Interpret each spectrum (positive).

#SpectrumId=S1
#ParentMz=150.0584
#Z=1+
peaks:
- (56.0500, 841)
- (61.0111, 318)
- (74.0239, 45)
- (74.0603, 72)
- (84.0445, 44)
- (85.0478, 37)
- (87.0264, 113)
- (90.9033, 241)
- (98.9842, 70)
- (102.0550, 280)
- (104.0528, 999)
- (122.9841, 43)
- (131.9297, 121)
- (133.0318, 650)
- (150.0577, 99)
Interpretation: Putatively Methionine (C5H11NO2S, [M+H]+): CSCCC(N)C(=O)O. tR 0.3 min.
Peak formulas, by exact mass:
- 56.0500 C3H6N+ (C2H6O2S lost)
- 61.0111 C2H5S+ (C3H7NO2 lost)
- 74.0239 C2H4NO2+ (C3H8S lost)
- 74.0603 C3H8NO+ (C2H4OS lost)
- 84.0445 C4H6NO+ (CH6OS lost)
- 87.0264 C4H7S+ (CH5NO2 lost)
- 102.0550 C4H8NO2+ (CH4S lost)
- 104.0528 C4H10NS+ (CH2O2 lost)
- 133.0318 C5H9O2S+ (NH3 lost)
- 150.0577 precursor

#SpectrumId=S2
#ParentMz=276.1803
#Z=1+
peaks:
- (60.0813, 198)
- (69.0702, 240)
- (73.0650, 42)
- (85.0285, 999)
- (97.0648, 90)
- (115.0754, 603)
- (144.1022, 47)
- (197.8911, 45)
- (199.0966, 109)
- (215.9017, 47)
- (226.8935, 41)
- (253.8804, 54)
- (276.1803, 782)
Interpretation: Lipid: CAR 6:0;O (C13H25NO5, [M+H]+). tR 0.5 min.
Peak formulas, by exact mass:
- 60.0813 C3H10N+
- 69.0702 C5H9+
- 73.0650 C4H9O+
- 85.0285 C4H5O2+ (C9H21NO3 lost)
- 97.0648 C6H9O+ (C7H17NO4 lost)
- 115.0754 C6H11O2+ (C7H15NO3 lost)
- 144.1022 C7H14NO2+ (C6H12O3 lost)
- 199.0966 C10H15O4+ (C3H11NO lost)
- 276.1803 precursor

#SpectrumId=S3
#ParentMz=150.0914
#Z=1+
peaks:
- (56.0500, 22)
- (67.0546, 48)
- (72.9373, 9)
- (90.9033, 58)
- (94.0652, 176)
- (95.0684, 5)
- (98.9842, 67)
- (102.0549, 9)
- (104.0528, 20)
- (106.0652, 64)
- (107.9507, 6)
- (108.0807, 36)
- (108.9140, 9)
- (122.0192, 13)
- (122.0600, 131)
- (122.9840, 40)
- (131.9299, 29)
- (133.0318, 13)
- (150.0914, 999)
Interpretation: The ion is C9H12NO+. (p = 0.93). tR 0.4 min.
Peak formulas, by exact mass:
- 56.0500 C3H6N+ (C6H6O lost)
- 67.0546 C5H7+ (C4H5NO lost)
- 94.0652 C6H8N+ (C3H4O lost)
- 106.0652 C7H8N+ (C2H4O lost)
- 108.0807 C7H10N+ (C2H2O lost)
- 122.0600 C7H8NO+ (C2H4 lost)
- 150.0914 precursor

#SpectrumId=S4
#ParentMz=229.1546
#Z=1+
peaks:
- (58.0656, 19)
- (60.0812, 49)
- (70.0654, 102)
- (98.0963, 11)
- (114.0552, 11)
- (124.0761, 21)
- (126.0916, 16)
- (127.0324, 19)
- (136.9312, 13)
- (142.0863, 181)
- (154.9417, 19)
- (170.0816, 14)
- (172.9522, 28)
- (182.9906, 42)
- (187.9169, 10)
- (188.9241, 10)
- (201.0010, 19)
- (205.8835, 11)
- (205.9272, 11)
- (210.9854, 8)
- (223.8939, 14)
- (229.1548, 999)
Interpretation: The ion is C11H21N2O3+. (p = 0.95). tR 0.3 min.
Possible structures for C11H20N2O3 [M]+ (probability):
- Tmap, CC(C(=O)N1CCCC1C(=O)[O-])[N+](C)(C)C, p=0.18
- none of these, p=0.82
Peak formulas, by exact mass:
- 58.0656 C3H8N+ (C8H13NO3 lost)
- 60.0812 C3H10N+ (C8H11NO3 lost)
- 70.0654 C4H8N+ (C7H13NO3 lost)
- 98.0963 C6H12N+ (C5H9NO3 lost)
- 114.0552 C5H8NO2+ (C6H13NO lost)
- 124.0761 C7H10NO+ (C4H11NO2 lost)
- 126.0916 C7H12NO+ (C4H9NO2 lost)
- 142.0863 C7H12NO2+ (C4H9NO lost)
- 170.0816 C8H12NO3+ (C3H9N lost)
- 229.1548 precursor

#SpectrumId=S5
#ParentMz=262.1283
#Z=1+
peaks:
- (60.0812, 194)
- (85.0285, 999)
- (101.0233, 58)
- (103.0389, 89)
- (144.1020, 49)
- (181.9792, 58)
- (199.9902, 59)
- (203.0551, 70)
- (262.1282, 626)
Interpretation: [M+H]+ of CAR 4:1;O2, C11H19NO6; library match, given at the level the spectrum supports. tR 0.3 min.
Peak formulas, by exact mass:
- 60.0812 C3H10N+
- 85.0285 C4H5O2+ (C7H15NO4 lost)
- 101.0233 C4H5O3+ (C7H15NO3 lost)
- 103.0389 C4H7O3+ (C7H13NO3 lost)
- 144.1020 C7H14NO2+ (C4H6O4 lost)
- 203.0551 C8H11O6+ (C3H9N lost)
- 262.1282 precursor

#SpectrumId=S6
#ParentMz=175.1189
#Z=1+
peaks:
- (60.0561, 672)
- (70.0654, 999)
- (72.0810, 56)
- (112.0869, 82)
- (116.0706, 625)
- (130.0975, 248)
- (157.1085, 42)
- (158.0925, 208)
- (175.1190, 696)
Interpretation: Neutral formula C6H14N4O2 ([M+H]+); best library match Arginine, SMILES N=C(N)NCCCC(N)C(=O)O. No standard was run, so an isomer is possible. tR 0.2 min.
Peak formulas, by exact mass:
- 70.0654 C4H8N+ (C2H7N3O2 lost)
- 72.0810 C4H10N+ (C2H5N3O2 lost)
- 112.0869 C5H10N3+ (CH5NO2 lost)
- 116.0706 C5H10NO2+ (*CCCC(N)C(=O)O)
- 130.0975 C5H12N3O+ (CH3NO lost)
- 157.1085 C6H13N4O+ (H2O lost)
- 158.0925 C6H12N3O2+ (NH3 lost)
- 175.1190 precursor

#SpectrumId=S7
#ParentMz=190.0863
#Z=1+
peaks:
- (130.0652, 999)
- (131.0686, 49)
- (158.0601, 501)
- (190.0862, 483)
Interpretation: Ion C11H12NO2+, likely [M+H]+ of C11H11NO2; structure open. (p = 0.98). tR 0.7 min.
Peak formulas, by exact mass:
- 130.0652 C9H8N+ (C2H4O2 lost)
- 158.0601 C10H8NO+ (CH4O lost)
- 190.0862 precursor

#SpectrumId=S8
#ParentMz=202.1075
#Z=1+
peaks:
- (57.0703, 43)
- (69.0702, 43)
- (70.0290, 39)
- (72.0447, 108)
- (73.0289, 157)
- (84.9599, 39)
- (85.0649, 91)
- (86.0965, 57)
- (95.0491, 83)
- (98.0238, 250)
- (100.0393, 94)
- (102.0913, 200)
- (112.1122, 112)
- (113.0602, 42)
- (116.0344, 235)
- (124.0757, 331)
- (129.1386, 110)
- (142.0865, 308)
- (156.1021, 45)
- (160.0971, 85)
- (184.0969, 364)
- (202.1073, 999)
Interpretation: The ion is C9H16NO4+. (p = 1.00). tR 0.5 min.
Peak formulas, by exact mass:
- 57.0703 C4H9+ (C5H7NO4 lost)
- 69.0702 C5H9+ (C4H7NO4 lost)
- 70.0290 C3H4NO+ (C6H12O3 lost)
- 72.0447 C3H6NO+ (C6H10O3 lost)
- 73.0289 C3H5O2+ (C6H11NO2 lost)
- 85.0649 C5H9O+ (C4H7NO3 lost)
- 86.0965 C5H12N+ (C4H4O4 lost)
- 95.0491 C6H7O+ (C3H9NO3 lost)
- 98.0238 C4H4NO2+ (C5H12O2 lost)
- 100.0393 C4H6NO2+ (C5H10O2 lost)
- 102.0913 C5H12NO+ (C4H4O3 lost)
- 112.1122 C7H14N+ (C2H2O4 lost)
- 113.0602 C6H9O2+ (C3H7NO2 lost)
- 116.0344 C4H6NO3+ (C5H10O lost)
- 124.0757 C7H10NO+ (C2H6O3 lost)
- 142.0865 C7H12NO2+ (C2H4O2 lost)
- 156.1021 C8H14NO2+ (CH2O2 lost)
- 160.0971 C7H14NO3+ (C2H2O lost)
- 184.0969 C9H14NO3+ (H2O lost)
- 202.1073 precursor

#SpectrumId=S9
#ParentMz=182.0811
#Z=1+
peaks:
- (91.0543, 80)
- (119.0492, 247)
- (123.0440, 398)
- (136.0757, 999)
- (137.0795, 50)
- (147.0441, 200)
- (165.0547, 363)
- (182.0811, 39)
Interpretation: Neutral formula C9H11NO3 ([M+H]+); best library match Tyrosine, SMILES NC(Cc1ccc(O)cc1)C(=O)O. tR 0.4 min.
Peak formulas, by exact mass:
- 91.0543 C7H7+ (C2H5NO3 lost)
- 119.0492 C8H7O+ (CH5NO2 lost)
- 123.0440 C7H7O2+ (C2H5NO lost)
- 136.0757 C8H10NO+ (CH2O2 lost)
- 147.0441 C9H7O2+ (H2O + NH3 lost)
- 165.0547 C9H9O3+ (NH3 lost)
- 182.0811 precursor

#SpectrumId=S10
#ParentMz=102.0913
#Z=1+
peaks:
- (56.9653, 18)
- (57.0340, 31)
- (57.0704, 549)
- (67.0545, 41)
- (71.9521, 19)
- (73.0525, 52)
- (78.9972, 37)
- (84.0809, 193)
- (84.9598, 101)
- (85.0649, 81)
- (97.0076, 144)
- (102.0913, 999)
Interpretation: The ion is C5H12NO+. (p = 1.00). tR 0.7 min.
Peak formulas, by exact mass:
- 57.0340 C3H5O+ (C2H7N lost)
- 57.0704 C4H9+ (CH3NO lost)
- 67.0545 C5H7+ (H2O + NH3 lost)
- 84.0809 C5H10N+ (H2O lost)
- 85.0649 C5H9O+ (NH3 lost)
- 102.0913 precursor

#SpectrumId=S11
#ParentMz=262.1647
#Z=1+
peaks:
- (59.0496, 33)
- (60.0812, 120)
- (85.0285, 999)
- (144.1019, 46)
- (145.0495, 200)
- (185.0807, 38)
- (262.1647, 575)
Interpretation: [M+H]+ of CAR 5:0;O, C12H23NO5 (rule-based lipid annotation). The places of the oxygens and of any double bond are not determined. tR 0.4 min.
Peak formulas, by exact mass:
- 60.0812 C3H10N+
- 85.0285 C4H5O2+ (C8H19NO3 lost)
- 144.1019 C7H14NO2+ (C5H10O3 lost)
- 145.0495 C6H9O4+ (C6H15NO lost)
- 262.1647 precursor

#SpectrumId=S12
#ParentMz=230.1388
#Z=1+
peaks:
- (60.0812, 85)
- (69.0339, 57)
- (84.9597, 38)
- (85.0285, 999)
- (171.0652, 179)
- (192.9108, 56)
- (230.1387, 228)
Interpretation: Fragments are those of a acylcarnitine. Mass fits CAR 4:1, C11H19NO4, as [M+H]+. The chain is known only by its carbons and double bonds. tR 0.5 min.
Peak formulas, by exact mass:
- 60.0812 C3H10N+ (C8H10O4 lost)
- 69.0339 C4H5O+ (C7H15NO3 lost)
- 85.0285 C4H5O2+ (C7H15NO2 lost)
- 171.0652 C8H11O4+ (C3H9N lost)
- 230.1387 precursor

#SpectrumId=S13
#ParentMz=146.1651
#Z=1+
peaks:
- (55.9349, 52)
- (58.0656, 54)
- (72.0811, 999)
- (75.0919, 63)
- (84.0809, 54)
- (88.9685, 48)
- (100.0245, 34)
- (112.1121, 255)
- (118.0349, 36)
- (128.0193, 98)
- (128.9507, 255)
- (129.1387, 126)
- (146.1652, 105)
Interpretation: [M+H]+ of C7H19N3: spermidine, NCCCCNCCCN. (p = 0.93). tR 0.2 min.
Possible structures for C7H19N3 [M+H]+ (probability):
- spermidine, NCCCCNCCCN, p=0.93
- none of these, p=0.07
Peak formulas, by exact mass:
- 58.0656 C3H8N+ (C4H12N2 lost)
- 72.0811 C4H10N+ (*CCCCN)
- 75.0919 C3H11N2+ (C4H9N lost)
- 129.1387 C7H17N2+ (NH3 lost)
- 146.1652 precursor

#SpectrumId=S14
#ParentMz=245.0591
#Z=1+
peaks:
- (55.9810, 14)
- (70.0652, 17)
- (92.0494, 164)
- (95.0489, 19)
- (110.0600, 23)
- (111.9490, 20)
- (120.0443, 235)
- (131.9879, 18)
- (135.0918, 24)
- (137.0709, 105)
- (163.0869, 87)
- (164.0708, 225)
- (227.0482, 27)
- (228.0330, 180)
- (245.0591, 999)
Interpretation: Ion C9H13N2O4S+, likely [M+H]+ of C9H12N2O4S; structure open. (p = 0.97). tR 0.5 min.
Peak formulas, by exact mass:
- 70.0652 C4H8N+ (C5H5NO4S lost)
- 92.0494 C6H6N+ (C3H7NO4S lost)
- 95.0489 C6H7O+ (C3H6N2O3S lost)
- 110.0600 C6H8NO+ (C3H5NO3S lost)
- 120.0443 C7H6NO+ (C2H7NO3S lost)
- 135.0918 C8H11N2+ (CH2O4S lost)
- 137.0709 C7H9N2O+ (C2H4O3S lost)
- 163.0869 C9H11N2O+ (H2O3S lost)
- 164.0708 C9H10NO2+ (H3NO2S lost)
- 227.0482 C9H11N2O3S+ (H2O lost)
- 228.0330 C9H10NO4S+ (NH3 lost)
- 245.0591 precursor

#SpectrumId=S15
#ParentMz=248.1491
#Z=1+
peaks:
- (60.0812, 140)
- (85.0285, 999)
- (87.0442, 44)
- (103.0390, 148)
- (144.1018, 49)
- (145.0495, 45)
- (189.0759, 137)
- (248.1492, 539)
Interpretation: Lipid CAR 4:0;O (C11H21NO5, [M+H]+), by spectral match. tR 0.3 min.
Peak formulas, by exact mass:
- 60.0812 C3H10N+ (C8H12O5 lost)
- 85.0285 C4H5O2+ (C7H17NO3 lost)
- 103.0390 C4H7O3+ (C7H15NO2 lost)
- 144.1018 C7H14NO2+ (C4H8O3 lost)
- 189.0759 C8H13O5+ (C3H9N lost)
- 248.1492 precursor

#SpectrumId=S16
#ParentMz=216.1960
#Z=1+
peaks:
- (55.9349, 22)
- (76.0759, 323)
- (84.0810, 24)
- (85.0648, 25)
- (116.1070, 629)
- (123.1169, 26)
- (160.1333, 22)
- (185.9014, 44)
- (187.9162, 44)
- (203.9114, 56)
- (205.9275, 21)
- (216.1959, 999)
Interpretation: Ion C12H26NO2+, likely [M+H]+ of C12H25NO2; structure open. (p = 0.98). tR 0.5 min.
Possible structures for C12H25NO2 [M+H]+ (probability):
- 1-(2-hydroxypropyl)-2,2,6,6-tetramethylpiperidin-4-ol, CC(O)CN1C(C)(C)CC(O)CC1(C)C, p=0.30
- 1-(3-hydroxypropyl)-2,2,6,6-tetramethylpiperidin-4-ol, CC1(C)CC(O)CC(C)(C)N1CCCO (in silico), p=0.08
- 1-(2-methoxyethyl)-2,2,6,6-tetramethylpiperidin-4-ol, COCCN1C(C)(C)CC(O)CC1(C)C, p=0.04
- none of these, p=0.58
Peak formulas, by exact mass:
- 76.0759 C3H10NO+ (C9H16O lost)
- 116.1070 C6H14NO+ (C6H12O lost)
- 123.1169 C9H15+ (C3H11NO2 lost)
- 216.1959 precursor

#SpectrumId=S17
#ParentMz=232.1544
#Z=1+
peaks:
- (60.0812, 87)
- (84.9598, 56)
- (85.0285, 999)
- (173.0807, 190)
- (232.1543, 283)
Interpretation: Lipid: CAR 4:0 (C11H21NO4, [M+H]+). The spectrum gives chain length, not branching or attachment site. tR 0.6 min.
Peak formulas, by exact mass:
- 60.0812 C3H10N+ (C8H12O4 lost)
- 85.0285 C4H5O2+ (C7H17NO2 lost)
- 173.0807 C8H13O4+ (C3H9N lost)
- 232.1543 precursor

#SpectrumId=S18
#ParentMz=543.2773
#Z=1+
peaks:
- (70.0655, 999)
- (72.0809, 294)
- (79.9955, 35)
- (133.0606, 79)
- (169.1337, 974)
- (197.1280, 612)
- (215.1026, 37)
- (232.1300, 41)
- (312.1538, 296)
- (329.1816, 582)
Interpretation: Ion C23H39N6O9+, likely [M+H]+ of C23H38N6O9; structure open. (p = 1.00). tR 0.6 min.
Possible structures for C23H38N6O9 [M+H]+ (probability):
- CC(C)C(N)C(=O)NC(CC(=O)O)C(=O)N1CCCC1C(=O)NC(C(=O)NC(CC(N)=O)C(=O)O)C(C)C (in silico), p=0.20
- none of these, p=0.80
Peak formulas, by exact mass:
- 70.0655 C4H8N+
- 72.0809 C4H10N+
- 133.0606 C4H9N2O3+
- 169.1337 C9H17N2O+
- 197.1280 C10H17N2O2+
- 232.1300 C9H18N3O4+

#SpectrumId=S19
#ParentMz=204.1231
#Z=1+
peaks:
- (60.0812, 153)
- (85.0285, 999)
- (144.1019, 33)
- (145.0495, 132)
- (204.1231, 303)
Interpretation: The ion is C9H18NO4+. Likely class: Carboxylic acids and derivatives. (p = 1.00). tR 0.3 min.
Peak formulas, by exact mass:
- 60.0812 C3H10N+ (C6H8O4 lost)
- 85.0285 C4H5O2+ (C5H13NO2 lost)
- 145.0495 C6H9O4+ (C3H9N lost)
- 204.1231 precursor

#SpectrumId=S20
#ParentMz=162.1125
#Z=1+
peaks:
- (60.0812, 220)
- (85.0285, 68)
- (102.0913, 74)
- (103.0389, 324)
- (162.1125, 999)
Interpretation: The ion is C7H16NO3+. (p = 1.00). tR 0.3 min.
Peak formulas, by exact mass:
- 60.0812 C3H10N+ (C4H6O3 lost)
- 85.0285 C4H5O2+ (C3H11NO lost)
- 102.0913 C5H12NO+ (C2H4O2 lost)
- 103.0389 C4H7O3+ (C3H9N lost)
- 162.1125 precursor

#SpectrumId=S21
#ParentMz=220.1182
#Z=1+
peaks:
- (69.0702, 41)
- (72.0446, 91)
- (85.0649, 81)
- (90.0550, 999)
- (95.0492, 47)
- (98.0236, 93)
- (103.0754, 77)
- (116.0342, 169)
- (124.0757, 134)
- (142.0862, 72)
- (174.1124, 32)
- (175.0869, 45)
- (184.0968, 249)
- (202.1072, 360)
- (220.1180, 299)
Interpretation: pantothenic acid, C9H17NO5, [M+H]+, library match (level 2). SMILES CC(C)(CO)C(O)C(=O)NCCC(=O)O. tR 0.5 min.
Peak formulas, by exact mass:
- 69.0702 C5H9+ (C4H9NO5 lost)
- 72.0446 C3H6NO+ (C6H12O4 lost)
- 85.0649 C5H9O+ (C4H9NO4 lost)
- 90.0550 C3H8NO2+ (C6H10O3 lost)
- 95.0492 C6H7O+ (C3H11NO4 lost)
- 98.0236 C4H4NO2+ (C5H14O3 lost)
- 103.0754 C5H11O2+ (*C(O)C(C)(C)CO)
- 116.0342 C4H6NO3+ (*C(=O)NCCC(=O)O)
- 124.0757 C7H10NO+ (C2H8O4 lost)
- 142.0862 C7H12NO2+ (C2H6O3 lost)
- 174.1124 C8H16NO3+ (CH2O2 lost)
- 184.0968 C9H14NO3+ (2 H2O lost)
- 202.1072 C9H16NO4+ (H2O lost)
- 220.1180 precursor

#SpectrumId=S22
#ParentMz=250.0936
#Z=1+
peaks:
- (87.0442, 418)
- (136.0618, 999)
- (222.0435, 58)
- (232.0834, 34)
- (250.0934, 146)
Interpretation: The ion is C10H12N5O3+. (p = 1.00). tR 0.5 min.
Possible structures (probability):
- Adenosine, Nc1ncnc2c1ncn2C1OC(CO)C(O)C1O as [M+H-H2O]+, p=0.30
- Nc1ncnc2c1ncn2C1OC(CO)=CC1O as [M+H]+, p=0.07
- 5-(6-aminopurin-9-yl)-3-hydroxyoxolane-2-carbaldehyde, Nc1ncnc2c1ncn2C1CC(O)C(C=O)O1 as [M+H]+, p=0.05
- none of these, p=0.58
Peak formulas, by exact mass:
- 87.0442 C4H7O2+ (C6H5N5O lost)
- 136.0618 C5H6N5+ (C5H6O3 lost)
- 250.0934 precursor

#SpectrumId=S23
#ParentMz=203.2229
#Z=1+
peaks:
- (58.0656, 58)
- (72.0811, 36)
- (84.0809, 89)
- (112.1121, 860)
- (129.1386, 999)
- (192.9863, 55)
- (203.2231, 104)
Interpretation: Spermine, C10H26N4, [M+H]+, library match (level 2). SMILES NCCCNCCCCNCCCN No standard was run, so an isomer is possible. tR 0.2 min.
Peak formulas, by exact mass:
- 58.0656 C3H8N+ (C7H19N3 lost)
- 72.0811 C4H10N+ (C6H17N3 lost)
- 84.0809 C5H10N+ (C5H17N3 lost)
- 129.1386 C7H17N2+ (*CCCCNCCCN)
- 203.2231 precursor

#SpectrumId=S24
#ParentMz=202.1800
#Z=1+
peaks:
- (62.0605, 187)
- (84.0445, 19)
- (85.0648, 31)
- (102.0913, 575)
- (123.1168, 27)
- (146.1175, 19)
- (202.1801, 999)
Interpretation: Putatively 4-Hydroxy-1-(2-hydroxyethyl)-2,2,6,6-tetramethylpiperidine (C11H23NO2, [M+H]+): CC1(C)CC(O)CC(C)(C)N1CCO. tR 0.3 min.
Peak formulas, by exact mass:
- 62.0605 C2H8NO+ (C9H16O lost)
- 85.0648 C5H9O+ (C6H15NO lost)
- 102.0913 C5H12NO+ (C6H12O lost)
- 123.1168 C9H15+ (C2H9NO2 lost)
- 146.1175 C7H16NO2+ (C4H8 lost)
- 202.1801 precursor

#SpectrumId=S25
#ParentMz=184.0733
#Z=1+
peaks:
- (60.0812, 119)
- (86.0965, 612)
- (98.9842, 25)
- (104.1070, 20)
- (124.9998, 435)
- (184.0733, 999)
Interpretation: [M]+ of Phosphocholine (C5H15NO4P); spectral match. C[N+](C)(C)CCOP(=O)(O)O. tR 0.3 min.
Peak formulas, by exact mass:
- 60.0812 C3H10N+ protonated trimethylamine
- 86.0965 C5H12N+ (H3PO4 lost)
- 98.9842 H4O4P+ (C5H11N lost)
- 104.1070 C5H14NO+ choline
- 124.9998 C2H6O4P+ (C3H9N lost)
- 184.0733 precursor

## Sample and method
Organism: Mus musculus
Instrument: Q Exactive
Preparation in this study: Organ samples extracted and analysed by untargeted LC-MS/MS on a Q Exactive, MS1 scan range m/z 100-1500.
Sex: female
Material: heart
Title: ABX 3D Mouse Plates 22-28
Keywords: 3DMouse
Accession: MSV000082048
